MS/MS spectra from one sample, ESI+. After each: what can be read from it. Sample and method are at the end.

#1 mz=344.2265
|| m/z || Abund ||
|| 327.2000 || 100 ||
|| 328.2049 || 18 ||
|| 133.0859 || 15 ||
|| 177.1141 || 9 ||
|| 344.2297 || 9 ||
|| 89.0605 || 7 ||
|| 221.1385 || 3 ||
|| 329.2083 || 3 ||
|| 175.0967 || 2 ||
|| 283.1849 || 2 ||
heptaethylene glycol, OCCOCCOCCOCCOCCOCCOCCO; C14H30O8, [M+NH4]+. No standard was run. Likely class: Organooxygen compounds. Confidence 0.97. Elutes at 137 s.
Assigned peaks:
- 344.2297 C14H34NO8+ precursor
- 327.2000 C14H31O8+
- 133.0859 C6H13O3+ (piece *CCOCCOCCO)
- 89.0605 C4H9O2+ (piece *CCOCCO)
Ranked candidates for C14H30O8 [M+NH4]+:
- heptaethylene glycol, OCCOCCOCCOCCOCCOCCOCCO, p=97%
- something else, p=3%

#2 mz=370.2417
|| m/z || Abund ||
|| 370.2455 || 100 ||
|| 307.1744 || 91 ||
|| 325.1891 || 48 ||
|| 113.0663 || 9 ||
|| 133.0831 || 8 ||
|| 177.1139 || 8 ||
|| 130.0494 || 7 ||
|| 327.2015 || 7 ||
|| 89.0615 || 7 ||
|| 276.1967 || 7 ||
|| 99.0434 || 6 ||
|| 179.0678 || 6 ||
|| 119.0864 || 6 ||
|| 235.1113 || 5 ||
Ion formula C16H36NO8+; adduct and structure open. This ion alone may not settle the call. Confidence 0.91. Elutes at 151 s.
Assigned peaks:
- 370.2455 C16H36NO8+ precursor
- 327.2015 C14H31O8+
- 325.1891 C14H29O8+
- 307.1744 C14H27O7+
- 130.0494 C5H8NO3+
- 119.0864 C9H11+
- 99.0434 C5H7O2+
- 89.0615 C4H9O2+

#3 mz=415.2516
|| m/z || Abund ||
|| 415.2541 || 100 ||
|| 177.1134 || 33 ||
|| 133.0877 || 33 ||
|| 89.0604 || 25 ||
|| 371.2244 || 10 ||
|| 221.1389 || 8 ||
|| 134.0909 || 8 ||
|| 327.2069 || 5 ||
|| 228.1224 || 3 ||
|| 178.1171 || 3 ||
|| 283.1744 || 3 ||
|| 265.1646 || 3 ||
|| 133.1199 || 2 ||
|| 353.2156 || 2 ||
[M+H]+, C18H38O10, OCCOCCOCCOCCOCCOCCOCCOCCOCCO, Nonaethylene glycol [level 2]. Compound class: Organooxygen compounds. Elutes at 155 s.
Assigned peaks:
- 415.2541 C18H39O10+ precursor
- 371.2244 C16H35O9+
- 353.2156 C16H33O8+ (piece *CCOCCOCCOCCOCCOCCOCCOCCO)
- 283.1744 C12H27O7+ (piece *OCCOCCOCCOCCOCCOCCO)
- 265.1646 C12H25O6+ (piece *CCOCCOCCOCCOCCOCCO)
- 221.1389 C10H21O5+ (piece *CCOCCOCCOCCOCCO)
- 177.1134 C8H17O4+ (piece *CCOCCOCCOCCO)
- 89.0604 C4H9O2+ (piece *CCOCCO)

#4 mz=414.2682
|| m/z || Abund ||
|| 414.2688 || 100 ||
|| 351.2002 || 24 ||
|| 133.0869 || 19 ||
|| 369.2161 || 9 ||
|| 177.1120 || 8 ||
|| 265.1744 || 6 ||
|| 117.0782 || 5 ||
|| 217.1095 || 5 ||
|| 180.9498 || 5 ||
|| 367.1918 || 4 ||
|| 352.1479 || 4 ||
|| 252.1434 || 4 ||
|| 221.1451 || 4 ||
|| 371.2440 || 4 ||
No annotation. Elutes at 159 s.

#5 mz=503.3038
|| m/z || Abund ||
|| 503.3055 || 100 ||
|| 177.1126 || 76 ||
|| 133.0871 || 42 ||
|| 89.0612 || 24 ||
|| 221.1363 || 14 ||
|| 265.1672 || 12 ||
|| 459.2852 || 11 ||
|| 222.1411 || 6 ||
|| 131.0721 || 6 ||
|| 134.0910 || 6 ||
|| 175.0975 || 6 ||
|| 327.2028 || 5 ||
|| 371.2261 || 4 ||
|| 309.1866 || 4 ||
Ion formula C22H47O12+; adduct and structure open. Likely class: Organooxygen compounds. Confidence 0.99. Elutes at 167 s.
Assigned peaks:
- 503.3055 C22H47O12+ precursor
- 371.2261 C16H35O9+
- 327.2028 C14H31O8+
- 265.1672 C12H25O6+
- 221.1363 C10H21O5+
- 177.1126 C8H17O4+
- 175.0975 C8H15O4+
- 133.0871 C6H13O3+
- 89.0612 C4H9O2+

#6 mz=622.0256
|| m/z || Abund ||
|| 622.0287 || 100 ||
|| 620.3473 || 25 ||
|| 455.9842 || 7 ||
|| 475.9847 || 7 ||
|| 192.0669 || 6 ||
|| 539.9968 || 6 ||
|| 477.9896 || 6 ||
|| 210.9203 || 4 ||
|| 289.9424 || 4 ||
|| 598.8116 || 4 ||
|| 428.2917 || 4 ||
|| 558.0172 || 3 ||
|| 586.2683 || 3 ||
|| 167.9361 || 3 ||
Unassigned. Elutes at 188 s.

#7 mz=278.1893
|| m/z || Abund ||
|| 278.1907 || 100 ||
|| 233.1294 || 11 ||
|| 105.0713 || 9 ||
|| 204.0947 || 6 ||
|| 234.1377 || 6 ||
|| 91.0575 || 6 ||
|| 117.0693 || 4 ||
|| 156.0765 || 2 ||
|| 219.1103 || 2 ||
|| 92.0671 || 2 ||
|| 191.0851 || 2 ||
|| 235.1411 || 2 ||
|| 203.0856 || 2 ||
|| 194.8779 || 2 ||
Ion formula C20H24N+; adduct and structure open. Likely class: Dibenzocycloheptenes. Confidence 0.99. Elutes at 248 s.
Assigned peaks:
- 278.1907 C20H24N+ precursor
- 233.1294 C18H17+
- 191.0851 C15H11+
- 117.0693 C9H9+
- 105.0713 C8H9+

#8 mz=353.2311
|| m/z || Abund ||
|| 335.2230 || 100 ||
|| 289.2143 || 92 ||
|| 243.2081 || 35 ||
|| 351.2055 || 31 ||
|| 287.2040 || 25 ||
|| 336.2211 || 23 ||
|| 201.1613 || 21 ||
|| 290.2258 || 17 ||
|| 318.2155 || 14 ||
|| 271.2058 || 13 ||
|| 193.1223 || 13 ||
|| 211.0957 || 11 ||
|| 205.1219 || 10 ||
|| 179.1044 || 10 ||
Ion formula C20H33O5+; adduct and structure open. Confidence 0.93. Elutes at 267 s.
Assigned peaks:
- 335.2230 C20H31O4+
- 289.2143 C19H29O2+
- 271.2058 C19H27O+
- 243.2081 C18H27+
- 211.0957 C11H15O4+
- 205.1219 C13H17O2+
- 201.1613 C15H21+
- 193.1223 C12H17O2+
- 179.1044 C11H15O2+

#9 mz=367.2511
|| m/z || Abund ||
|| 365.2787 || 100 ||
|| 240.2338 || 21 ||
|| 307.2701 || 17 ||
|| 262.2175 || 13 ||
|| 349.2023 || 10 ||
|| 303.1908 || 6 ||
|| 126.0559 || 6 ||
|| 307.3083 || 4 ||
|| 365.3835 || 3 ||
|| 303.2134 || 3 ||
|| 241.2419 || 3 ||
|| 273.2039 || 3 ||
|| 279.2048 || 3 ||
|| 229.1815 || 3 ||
No confident match or formula. Elutes at 277 s.

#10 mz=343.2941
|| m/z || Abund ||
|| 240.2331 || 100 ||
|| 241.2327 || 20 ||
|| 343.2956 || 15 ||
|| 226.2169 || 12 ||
Ion formula C19H39N2O3+; adduct and structure open. Confidence 1.00. Elutes at 282 s.
Assigned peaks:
- 343.2956 C19H39N2O3+ precursor
- 240.2331 C15H30NO+
- 226.2169 C14H28NO+

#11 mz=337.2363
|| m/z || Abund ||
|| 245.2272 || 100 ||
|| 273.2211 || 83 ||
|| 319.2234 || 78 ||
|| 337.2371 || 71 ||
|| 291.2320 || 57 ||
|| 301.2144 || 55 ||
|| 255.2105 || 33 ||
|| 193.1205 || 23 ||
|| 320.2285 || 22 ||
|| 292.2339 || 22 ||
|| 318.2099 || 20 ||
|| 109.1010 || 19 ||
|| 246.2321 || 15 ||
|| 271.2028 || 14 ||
Ion C20H33O4+, likely [M+H]+ of C20H32O4; structure open. Confidence 0.98. Elutes at 289 s.
Assigned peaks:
- 337.2371 C20H33O4+ precursor
- 319.2234 C20H31O3+
- 301.2144 C20H29O2+
- 291.2320 C19H31O2+
- 273.2211 C19H29O+
- 271.2028 C19H27O+
- 255.2105 C19H27+
- 245.2272 C18H29+
- 193.1205 C12H17O2+
- 109.1010 C8H13+

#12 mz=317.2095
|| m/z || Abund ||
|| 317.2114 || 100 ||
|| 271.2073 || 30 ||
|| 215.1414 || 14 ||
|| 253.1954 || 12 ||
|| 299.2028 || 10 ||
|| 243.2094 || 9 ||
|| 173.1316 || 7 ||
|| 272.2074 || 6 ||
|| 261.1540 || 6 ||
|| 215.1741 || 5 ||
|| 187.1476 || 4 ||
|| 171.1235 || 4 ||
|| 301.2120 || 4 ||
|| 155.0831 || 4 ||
Ion formula C20H29O3+; adduct and structure open. Confidence 0.97. Elutes at 304 s.
Assigned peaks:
- 317.2114 C20H29O3+ precursor
- 299.2028 C20H27O2+
- 271.2073 C19H27O+
- 253.1954 C19H25+
- 243.2094 C18H27+
- 215.1414 C15H19O+
- 187.1476 C14H19+
- 173.1316 C13H17+

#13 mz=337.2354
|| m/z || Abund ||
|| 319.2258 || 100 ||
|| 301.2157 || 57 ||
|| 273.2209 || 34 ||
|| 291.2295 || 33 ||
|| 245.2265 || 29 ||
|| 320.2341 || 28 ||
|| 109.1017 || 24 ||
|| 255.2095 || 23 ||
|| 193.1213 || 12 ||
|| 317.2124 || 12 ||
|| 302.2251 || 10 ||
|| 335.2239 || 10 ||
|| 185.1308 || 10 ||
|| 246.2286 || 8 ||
Tentative composition C20H33O4+. Confidence 0.80. Elutes at 324 s.
Assigned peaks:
- 319.2258 C20H31O3+
- 301.2157 C20H29O2+
- 291.2295 C19H31O2+
- 273.2209 C19H29O+
- 255.2095 C19H27+
- 245.2265 C18H29+
- 193.1213 C12H17O2+
- 185.1308 C14H17+
- 109.1017 C8H13+

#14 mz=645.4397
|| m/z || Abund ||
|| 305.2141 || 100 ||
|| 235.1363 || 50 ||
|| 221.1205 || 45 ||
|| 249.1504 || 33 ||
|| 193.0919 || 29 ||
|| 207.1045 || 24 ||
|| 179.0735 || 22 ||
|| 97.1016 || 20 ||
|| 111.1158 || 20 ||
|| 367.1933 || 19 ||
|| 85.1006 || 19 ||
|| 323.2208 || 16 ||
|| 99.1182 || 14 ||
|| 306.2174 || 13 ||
Ion formula C32H69O8S2+; adduct and structure open. Confidence 0.95. Elutes at 328 s.
Assigned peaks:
- 235.1363 C11H23O3S+
- 221.1205 C10H21O3S+
- 207.1045 C9H19O3S+
- 179.0735 C7H15O3S+
- 111.1158 C8H15+
- 99.1182 C7H15+
- 97.1016 C7H13+
- 85.1006 C6H13+

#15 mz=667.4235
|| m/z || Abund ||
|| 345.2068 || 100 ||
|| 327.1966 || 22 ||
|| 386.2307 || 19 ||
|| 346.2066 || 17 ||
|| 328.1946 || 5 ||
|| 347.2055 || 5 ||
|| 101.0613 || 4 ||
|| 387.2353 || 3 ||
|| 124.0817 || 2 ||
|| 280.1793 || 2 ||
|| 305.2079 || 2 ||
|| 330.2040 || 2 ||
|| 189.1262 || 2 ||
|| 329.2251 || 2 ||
Ion formula C32H68NaO8S2+; adduct and structure open. This ion alone may not settle the call. Confidence 0.93. Elutes at 329 s.

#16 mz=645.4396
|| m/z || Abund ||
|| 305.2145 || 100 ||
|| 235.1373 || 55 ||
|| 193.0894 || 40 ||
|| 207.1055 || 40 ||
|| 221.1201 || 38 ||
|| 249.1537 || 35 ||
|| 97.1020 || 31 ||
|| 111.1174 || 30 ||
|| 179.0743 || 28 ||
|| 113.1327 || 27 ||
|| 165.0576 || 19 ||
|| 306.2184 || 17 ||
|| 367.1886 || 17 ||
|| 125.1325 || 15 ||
Ion formula C32H69O8S2+; adduct and structure open. Confidence 0.95. Elutes at 330 s.
Assigned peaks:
- 305.2145 C16H33O3S+
- 249.1537 C12H25O3S+
- 235.1373 C11H23O3S+
- 221.1201 C10H21O3S+
- 207.1055 C9H19O3S+
- 193.0894 C8H17O3S+
- 179.0743 C7H15O3S+
- 165.0576 C6H13O3S+
- 125.1325 C9H17+
- 113.1327 C8H17+
- 111.1174 C8H15+
- 97.1020 C7H13+

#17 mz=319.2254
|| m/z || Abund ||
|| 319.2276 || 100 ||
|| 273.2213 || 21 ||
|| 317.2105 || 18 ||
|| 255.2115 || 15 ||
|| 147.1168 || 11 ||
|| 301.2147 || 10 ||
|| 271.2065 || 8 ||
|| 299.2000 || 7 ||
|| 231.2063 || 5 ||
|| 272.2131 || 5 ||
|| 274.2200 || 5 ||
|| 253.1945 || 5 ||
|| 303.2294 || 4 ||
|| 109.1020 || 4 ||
Ion formula C20H31O3+; adduct and structure open. Confidence 1.00. Elutes at 346 s.
Assigned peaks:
- 319.2276 C20H31O3+ precursor
- 301.2147 C20H29O2+
- 273.2213 C19H29O+
- 271.2065 C19H27O+
- 255.2115 C19H27+
- 253.1945 C19H25+
- 147.1168 C11H15+
- 109.1020 C8H13+

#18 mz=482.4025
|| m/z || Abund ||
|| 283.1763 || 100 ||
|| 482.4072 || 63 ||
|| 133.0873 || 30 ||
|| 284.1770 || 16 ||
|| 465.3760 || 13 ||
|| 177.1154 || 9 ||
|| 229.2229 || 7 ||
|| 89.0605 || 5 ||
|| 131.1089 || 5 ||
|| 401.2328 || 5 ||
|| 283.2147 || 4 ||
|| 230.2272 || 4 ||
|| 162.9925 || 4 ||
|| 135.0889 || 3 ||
Ion C25H56NO7+, likely [M+NH4]+ of C25H52O7; structure open. Confidence 0.92. Elutes at 418 s.
Assigned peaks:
- 482.4072 C25H56NO7+ precursor
- 465.3760 C25H53O7+
- 283.1763 C12H27O7+
Ranked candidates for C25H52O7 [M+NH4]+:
- CCCCCCCCCCCCCOCCOCCOCCOCCOCCOCCO, p=30%
- CCCCCCCCCCCC(C)OCCOCCOCCOCCOCCOCCO (in silico), p=6%
- CCCCCCC(CCCCC)COCCOCCOCCOCCOCCOCCO, p=3%
- something else, p=61%

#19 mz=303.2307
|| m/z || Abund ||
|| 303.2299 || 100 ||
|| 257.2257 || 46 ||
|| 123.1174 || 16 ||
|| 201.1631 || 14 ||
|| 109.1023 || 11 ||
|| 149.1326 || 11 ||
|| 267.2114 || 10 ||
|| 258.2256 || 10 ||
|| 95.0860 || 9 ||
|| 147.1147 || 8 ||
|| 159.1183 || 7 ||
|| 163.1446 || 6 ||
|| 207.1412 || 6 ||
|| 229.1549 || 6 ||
Ion formula C20H31O2+; adduct and structure open. Confidence 1.00. Elutes at 419 s.
Assigned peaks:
- 303.2299 C20H31O2+ precursor
- 267.2114 C20H27+
- 257.2257 C19H29+
- 201.1631 C15H21+
- 159.1183 C12H15+
- 149.1326 C11H17+
- 123.1174 C9H15+
- 109.1023 C8H13+
- 95.0860 C7H11+
Ranked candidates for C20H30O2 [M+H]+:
- (5xi,9xi,13alpha)-Pimara-7,15-dien-18-oic acid, C=CC1(C)CCC2C(=CCC3C(C)(C(=O)O)CCCC23C)C1, p=10%
- something else, p=90%

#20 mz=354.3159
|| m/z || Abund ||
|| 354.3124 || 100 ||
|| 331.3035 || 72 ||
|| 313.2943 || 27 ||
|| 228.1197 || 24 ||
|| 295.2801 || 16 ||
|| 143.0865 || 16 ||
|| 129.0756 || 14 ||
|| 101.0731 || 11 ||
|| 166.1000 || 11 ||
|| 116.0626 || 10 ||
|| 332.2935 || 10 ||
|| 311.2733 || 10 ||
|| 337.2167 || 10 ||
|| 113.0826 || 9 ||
Not annotated. Elutes at 428 s.

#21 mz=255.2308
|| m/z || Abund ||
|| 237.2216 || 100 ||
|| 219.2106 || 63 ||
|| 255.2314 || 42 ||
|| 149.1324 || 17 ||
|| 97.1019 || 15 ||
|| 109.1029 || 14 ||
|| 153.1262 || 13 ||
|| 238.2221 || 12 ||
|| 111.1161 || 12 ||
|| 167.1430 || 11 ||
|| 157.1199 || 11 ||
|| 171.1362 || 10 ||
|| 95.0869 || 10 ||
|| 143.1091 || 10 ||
Ion formula C16H31O2+; adduct and structure open. Likely class: Lactones. Confidence 0.99. Elutes at 434 s.
Assigned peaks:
- 255.2314 C16H31O2+ precursor
- 237.2216 C16H29O+
- 219.2106 C16H27+
- 171.1362 C10H19O2+
- 167.1430 C11H19O+
- 153.1262 C10H17O+
- 111.1161 C8H15+
- 109.1029 C8H13+
- 97.1019 C7H13+
- 95.0869 C7H11+
Ranked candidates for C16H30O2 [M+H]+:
- 5-hexadecanolide, CCCCCCCCCCCC1CCCC(=O)O1, p=15%
- 5-Dodecyldihydro-2(3H)-furanone, CCCCCCCCCCCCC1CCC(=O)O1, p=5%
- something else, p=80%

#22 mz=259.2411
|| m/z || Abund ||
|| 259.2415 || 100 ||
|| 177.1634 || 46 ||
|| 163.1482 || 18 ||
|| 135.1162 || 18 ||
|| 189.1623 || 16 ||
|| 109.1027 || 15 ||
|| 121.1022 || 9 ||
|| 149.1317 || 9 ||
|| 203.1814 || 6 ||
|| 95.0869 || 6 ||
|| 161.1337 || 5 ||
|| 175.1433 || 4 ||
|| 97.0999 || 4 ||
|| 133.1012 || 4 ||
Ion formula C19H31+; adduct and structure open. Confidence 1.00. Elutes at 438 s.
Assigned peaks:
- 259.2415 C19H31+ precursor
- 203.1814 C15H23+
- 189.1623 C14H21+
- 177.1634 C13H21+
- 163.1482 C12H19+
- 161.1337 C12H17+
- 149.1317 C11H17+
- 135.1162 C10H15+
- 133.1012 C10H13+
- 121.1022 C9H13+
- 109.1027 C8H13+
- 97.0999 C7H13+
- 95.0869 C7H11+

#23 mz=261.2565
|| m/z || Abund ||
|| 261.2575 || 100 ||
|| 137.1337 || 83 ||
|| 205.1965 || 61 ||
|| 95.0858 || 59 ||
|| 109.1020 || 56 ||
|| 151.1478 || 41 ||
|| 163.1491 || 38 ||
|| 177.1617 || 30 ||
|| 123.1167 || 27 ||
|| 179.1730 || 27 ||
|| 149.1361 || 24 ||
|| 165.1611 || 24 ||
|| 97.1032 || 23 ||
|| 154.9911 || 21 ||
Ion formula C19H33+; adduct and structure open. Confidence 1.00. Elutes at 455 s.
Assigned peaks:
- 261.2575 C19H33+ precursor
- 205.1965 C15H25+
- 177.1617 C13H21+
- 163.1491 C12H19+
- 151.1478 C11H19+
- 137.1337 C10H17+
- 123.1167 C9H15+
- 109.1020 C8H13+
- 95.0858 C7H11+

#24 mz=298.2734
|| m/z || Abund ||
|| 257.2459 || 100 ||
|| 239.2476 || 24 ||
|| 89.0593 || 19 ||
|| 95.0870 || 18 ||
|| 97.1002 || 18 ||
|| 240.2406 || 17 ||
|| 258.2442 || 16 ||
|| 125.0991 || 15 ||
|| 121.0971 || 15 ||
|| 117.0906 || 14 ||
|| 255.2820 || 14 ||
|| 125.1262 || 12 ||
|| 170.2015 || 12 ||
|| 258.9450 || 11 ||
Ion formula C18H36NO2+; adduct and structure open. Confidence 0.94. Elutes at 460 s.
Assigned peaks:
- 258.2442 C15H32NO2+
- 257.2459 C16H33O2+
- 117.0906 C6H13O2+
- 97.1002 C7H13+
- 95.0870 C7H11+

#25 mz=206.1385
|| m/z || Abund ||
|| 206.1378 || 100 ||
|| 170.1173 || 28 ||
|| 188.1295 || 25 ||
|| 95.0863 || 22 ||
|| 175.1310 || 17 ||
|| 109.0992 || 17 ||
Ion C9H20NO4+, likely [M+H]+ of C9H19NO4; structure open. Confidence 0.86. Elutes at 461 s.
Assigned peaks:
- 206.1378 C9H20NO4+ precursor
- 188.1295 C9H18NO3+
- 170.1173 C9H16NO2+
- 109.0992 C8H13+
- 95.0863 C7H11+
Ranked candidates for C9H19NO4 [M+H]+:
- 2-(hydroxymethyl)-6-propylpiperidine-3,4,5-triol, CCCC1NC(CO)C(O)C(O)C1O, p=15%
- Dexpanthenol, CC(C)(CO)C(O)C(=O)NCCCO, p=9%
- 2-(hydroxymethyl)-2-propylpiperidine-3,4,5-triol, CCCC1(CO)NCC(O)C(O)C1O, p=4%
- something else, p=72%

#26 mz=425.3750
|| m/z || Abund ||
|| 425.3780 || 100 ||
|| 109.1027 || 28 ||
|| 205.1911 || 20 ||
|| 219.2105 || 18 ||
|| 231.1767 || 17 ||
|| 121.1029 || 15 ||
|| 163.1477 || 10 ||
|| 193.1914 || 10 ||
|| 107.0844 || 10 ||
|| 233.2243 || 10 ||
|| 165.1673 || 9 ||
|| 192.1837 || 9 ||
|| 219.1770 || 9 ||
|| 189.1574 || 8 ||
Ion formula C30H49O+; adduct and structure open. Confidence 0.93. Elutes at 485 s.
Assigned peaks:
- 425.3780 C30H49O+ precursor
- 233.2243 C17H29+
- 231.1767 C16H23O+
- 219.2105 C16H27+
- 163.1477 C12H19+
- 121.1029 C9H13+
- 109.1027 C8H13+
- 107.0844 C8H11+

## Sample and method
Source: Homo sapiens
Instrument: maXis
Preparation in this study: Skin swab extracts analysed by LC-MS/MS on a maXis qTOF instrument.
This injection: material: skin swab extract
Dataset: skin swabs
